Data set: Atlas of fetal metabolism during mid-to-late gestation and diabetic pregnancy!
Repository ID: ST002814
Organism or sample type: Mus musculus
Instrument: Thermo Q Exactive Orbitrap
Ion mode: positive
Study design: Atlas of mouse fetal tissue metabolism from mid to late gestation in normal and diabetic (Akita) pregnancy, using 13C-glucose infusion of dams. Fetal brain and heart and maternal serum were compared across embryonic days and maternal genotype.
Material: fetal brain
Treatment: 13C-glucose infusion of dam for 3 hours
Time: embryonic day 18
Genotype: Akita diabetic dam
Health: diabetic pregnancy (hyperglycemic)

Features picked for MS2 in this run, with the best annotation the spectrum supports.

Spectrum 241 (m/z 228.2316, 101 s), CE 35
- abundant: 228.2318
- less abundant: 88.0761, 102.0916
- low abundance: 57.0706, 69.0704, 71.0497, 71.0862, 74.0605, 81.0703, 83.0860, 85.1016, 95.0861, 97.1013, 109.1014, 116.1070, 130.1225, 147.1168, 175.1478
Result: Composition C14H30NO+; not identified further. Likely class: Fatty Acyls. (p = 1.00).
Fragment ions: 57.0706: C4H9+; 69.0704: C5H9+; 71.0497: C4H7O+; 71.0862: C5H11+; 74.0605: C3H8NO+; 81.0703: C6H9+; 83.0860: C6H11+; 85.1016: C6H13+; 88.0761: C4H10NO+; 95.0861: C7H11+; 97.1013: C7H13+; 102.0916: C5H12NO+; 109.1014: C8H13+; 116.1070: C6H14NO+; 130.1225: C7H16NO+ loss of C7H14; 228.2318: C14H30NO+ precursor

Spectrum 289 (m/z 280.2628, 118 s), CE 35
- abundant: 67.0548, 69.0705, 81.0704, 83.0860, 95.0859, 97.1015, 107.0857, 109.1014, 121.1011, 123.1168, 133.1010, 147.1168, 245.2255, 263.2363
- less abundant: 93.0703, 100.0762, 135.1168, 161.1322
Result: Composition C18H34NO+; not identified further. Likely class: Fatty Acyls. (p = 1.00).
Fragment ions: 67.0548: C5H7+; 69.0705: C5H9+; 81.0704: C6H9+; 83.0860: C6H11+; 93.0703: C7H9+; 95.0859: C7H11+; 97.1015: C7H13+; 100.0762: C5H10NO+; 107.0857: C8H11+; 109.1014: C8H13+; 121.1011: C9H13+; 123.1168: C9H15+; 133.1010: C10H13+; 135.1168: C10H15+; 147.1168: C11H15+; 245.2255: C18H29+ loss of H2O + NH3; 263.2363: C18H31O+ loss of NH3

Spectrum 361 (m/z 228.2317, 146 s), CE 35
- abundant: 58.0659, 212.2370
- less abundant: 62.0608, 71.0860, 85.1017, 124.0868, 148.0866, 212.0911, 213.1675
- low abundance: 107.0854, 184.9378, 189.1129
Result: Tentative composition C14H30NO+. (p = 0.89).
Fragment ions: 58.0659: C3H8N+; 62.0608: C2H8NO+; 71.0860: C5H11+; 85.1017: C6H13+

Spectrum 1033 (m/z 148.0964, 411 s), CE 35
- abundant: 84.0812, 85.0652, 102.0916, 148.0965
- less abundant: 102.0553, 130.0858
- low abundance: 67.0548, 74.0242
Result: Composition C6H14NO3+; not identified further. Likely class: Carboxylic acids and derivatives. (p = 1.00).
Fragment ions: 67.0548: C5H7+ loss of CH7NO3; 84.0812: C5H10N+ loss of CH2O2 + H2O; 85.0652: C5H9O+ loss of CH5NO2; 102.0553: C4H8NO2+ loss of C2H6O; 102.0916: C5H12NO+ loss of CH2O2; 130.0858: C6H12NO2+ loss of H2O; 148.0965: C6H14NO3+ precursor

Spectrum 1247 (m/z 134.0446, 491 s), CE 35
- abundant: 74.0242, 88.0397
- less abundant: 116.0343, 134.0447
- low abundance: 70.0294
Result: Not annotated.

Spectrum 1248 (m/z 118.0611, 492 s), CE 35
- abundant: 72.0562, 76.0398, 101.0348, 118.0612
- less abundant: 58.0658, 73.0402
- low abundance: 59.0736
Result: Likely formula C3H7N3O2 ([M+H]+, ion C3H8N3O2+). (p = 1.00).
Fragment ions: 73.0402: C2H5N2O+ loss of CH3NO; 76.0398: C2H6NO2+ loss of CH2N2; 101.0348: C3H5N2O2+ loss of NH3; 118.0612: C3H8N3O2+ precursor

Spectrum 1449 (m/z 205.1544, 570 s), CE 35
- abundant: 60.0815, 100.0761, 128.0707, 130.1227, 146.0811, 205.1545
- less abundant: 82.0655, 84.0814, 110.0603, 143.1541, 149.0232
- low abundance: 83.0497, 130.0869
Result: Composition C9H21N2O3+; not identified further. Likely class: Carboxylic acids and derivatives. (p = 0.99).
Fragment ions: 60.0815: C3H10N+; 82.0655: C5H8N+; 83.0497: C5H7O+; 84.0814: C5H10N+; 100.0761: C5H10NO+; 110.0603: C6H8NO+ loss of C3H13NO2; 128.0707: C6H10NO2+ loss of C3H11NO; 130.1227: C7H16NO+ loss of C2H5NO2; 143.1541: C8H19N2+ loss of CH2O3; 146.0811: C6H12NO3+ loss of C3H9N; 205.1545: C9H21N2O3+ precursor

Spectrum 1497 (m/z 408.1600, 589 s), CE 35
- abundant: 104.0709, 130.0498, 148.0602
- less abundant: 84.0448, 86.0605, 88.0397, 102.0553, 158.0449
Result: Formula only (level 4): C15H25N3O10, [M+H]+.
Fragment ions: 84.0448: C4H6NO+; 86.0605: C4H8NO+; 88.0397: C3H6NO2+; 102.0553: C4H8NO2+; 104.0709: C4H10NO2+; 130.0498: C5H8NO3+; 148.0602: C5H10NO4+; 158.0449: C6H8NO4+

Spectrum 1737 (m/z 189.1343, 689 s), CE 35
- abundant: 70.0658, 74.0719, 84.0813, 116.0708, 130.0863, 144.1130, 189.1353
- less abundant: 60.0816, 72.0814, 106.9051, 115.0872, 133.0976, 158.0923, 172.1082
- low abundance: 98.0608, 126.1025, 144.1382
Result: Composition C7H17N4O2+; not identified further. (p = 1.00).
Fragment ions: 60.0816: C3H10N+; 70.0658: C4H8N+; 72.0814: C4H10N+; 84.0813: C5H10N+; 115.0872: C5H11N2O+ loss of C2H6N2O; 116.0708: C5H10NO2+ loss of C2H7N3; 130.0863: C6H12NO2+ loss of CH5N3; 133.0976: C5H13N2O2+ loss of C2H4N2; 144.1130: C6H14N3O+ loss of CH3NO; 158.0923: C6H12N3O2+ loss of CH5N; 172.1082: C7H14N3O2+ loss of NH3; 189.1353: C7H17N4O2+ precursor

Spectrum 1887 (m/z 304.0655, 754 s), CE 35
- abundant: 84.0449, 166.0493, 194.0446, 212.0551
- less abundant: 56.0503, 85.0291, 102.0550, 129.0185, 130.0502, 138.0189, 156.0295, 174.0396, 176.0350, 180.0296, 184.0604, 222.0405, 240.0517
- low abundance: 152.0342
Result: Composition C11H14NO9+; not identified further. Likely class: Carboxylic acids and derivatives. (p = 1.00).
Fragment ions: 56.0503: C3H6N+; 84.0449: C4H6NO+; 85.0291: C4H5O2+; 102.0550: C4H8NO2+; 129.0185: C5H5O4+; 130.0502: C5H8NO3+; 138.0189: C6H4NO3+; 152.0342: C7H6NO3+; 156.0295: C6H6NO4+; 166.0493: C8H8NO3+; 174.0396: C6H8NO5+; 176.0350: C9H6NO3+; 180.0296: C8H6NO4+; 184.0604: C8H10NO4+; 194.0446: C9H8NO4+; 212.0551: C9H10NO5+ loss of C2H4O4; 222.0405: C10H8NO5+ loss of CH6O4

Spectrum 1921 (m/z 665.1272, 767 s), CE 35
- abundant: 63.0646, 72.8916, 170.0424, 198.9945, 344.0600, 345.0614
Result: Likely formula C11H15NO10 ([2M+Na]+, ion C22H30N2NaO20+). Likely class: Carboxylic acids and derivatives. This ion alone may not settle the call. (p = 0.92).
Fragment ions: 170.0424: C5H9NNaO4+; 345.0614: C17H13O8+
